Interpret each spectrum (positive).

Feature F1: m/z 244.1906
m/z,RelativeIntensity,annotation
87.0440,10,C4H7O2+
104.0705,9,C4H10NO2+
144.1020,28,C7H14NO2+
244.1908,100,C13H26NO3+ precursor
Call: Likely formula C13H25NO3 ([M+H]+, ion C13H26NO3+). Class: Piperidines.
Ranked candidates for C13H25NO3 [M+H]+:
CC(=O)OCCN1C(C)(C)CC(O)CC1(C)C (in silico) (0.13)
CC1(C)CC(O)CC(C)(C)N1CCCC(=O)O (0.06)
something else (0.81)

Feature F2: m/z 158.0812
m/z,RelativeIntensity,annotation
84.0444,7,C4H6NO+ loss of C3H6O2
112.0757,22,C6H10NO+ loss of CH2O2
128.9507,3,
158.0813,100,C7H12NO3+ precursor
Call: Likely formula C7H11NO3 ([M+H]+, ion C7H12NO3+).
Ranked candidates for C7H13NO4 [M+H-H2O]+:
2-aminoheptanedioic acid, NC(CCCCC(=O)O)C(=O)O (0.10)
something else (0.90)

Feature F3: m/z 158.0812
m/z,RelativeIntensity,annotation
84.0444,7,C4H6NO+ loss of C3H6O2
112.0757,23,C6H10NO+ loss of CH2O2
128.9507,4,
158.0813,100,C7H12NO3+ precursor
Call: Likely formula C7H11NO3 ([M+H]+, ion C7H12NO3+).
Ranked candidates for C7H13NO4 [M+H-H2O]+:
2-aminoheptanedioic acid, NC(CCCCC(=O)O)C(=O)O (0.10)
something else (0.90)

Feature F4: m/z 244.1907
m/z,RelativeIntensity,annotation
87.0440,10,C4H7O2+
104.0706,9,C4H10NO2+
144.1019,25,C7H14NO2+
244.1907,100,C13H26NO3+ precursor
Call: Likely formula C13H25NO3 ([M+H]+, ion C13H26NO3+).
Ranked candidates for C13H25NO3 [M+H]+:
CC(=O)OCCN1C(C)(C)CC(O)CC1(C)C (in silico) (0.13)
CC1(C)CC(O)CC(C)(C)N1CCCC(=O)O (0.06)
something else (0.81)

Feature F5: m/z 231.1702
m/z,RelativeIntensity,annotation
84.0808,54,C5H10N+
126.0914,85,C7H12NO+
129.1022,37,C6H13N2O+
231.1703,100,C11H23N2O3+ precursor
Call: Likely formula C11H22N2O3 ([M+H]+, ion C11H23N2O3+).

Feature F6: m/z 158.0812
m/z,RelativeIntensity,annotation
84.0444,8,C4H6NO+ loss of C3H6O2
112.0757,24,C6H10NO+ loss of CH2O2
128.9507,8,
158.0813,100,C7H12NO3+ precursor
Call: Likely formula C7H11NO3 ([M+H]+, ion C7H12NO3+).

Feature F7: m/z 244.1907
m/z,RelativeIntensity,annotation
87.0441,11,C4H7O2+
104.0706,9,C4H10NO2+
144.1020,28,C7H14NO2+
244.1909,100,C13H26NO3+ precursor
Call: Likely formula C13H25NO3 ([M+H]+, ion C13H26NO3+).
Ranked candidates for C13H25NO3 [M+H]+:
CC(=O)OCCN1C(C)(C)CC(O)CC1(C)C (in silico) (0.13)
CC1(C)CC(O)CC(C)(C)N1CCCC(=O)O (0.06)
something else (0.81)

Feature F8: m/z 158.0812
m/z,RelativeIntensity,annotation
84.0444,7,C4H6NO+ loss of C3H6O2
112.0757,25,C6H10NO+ loss of CH2O2
125.0024,3,
128.9508,6,
146.9613,3,
158.0813,100,C7H12NO3+ precursor
Call: Likely formula C7H11NO3 ([M+H]+, ion C7H12NO3+).
Ranked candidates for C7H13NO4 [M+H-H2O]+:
2-aminoheptanedioic acid, NC(CCCCC(=O)O)C(=O)O (0.10)
something else (0.90)
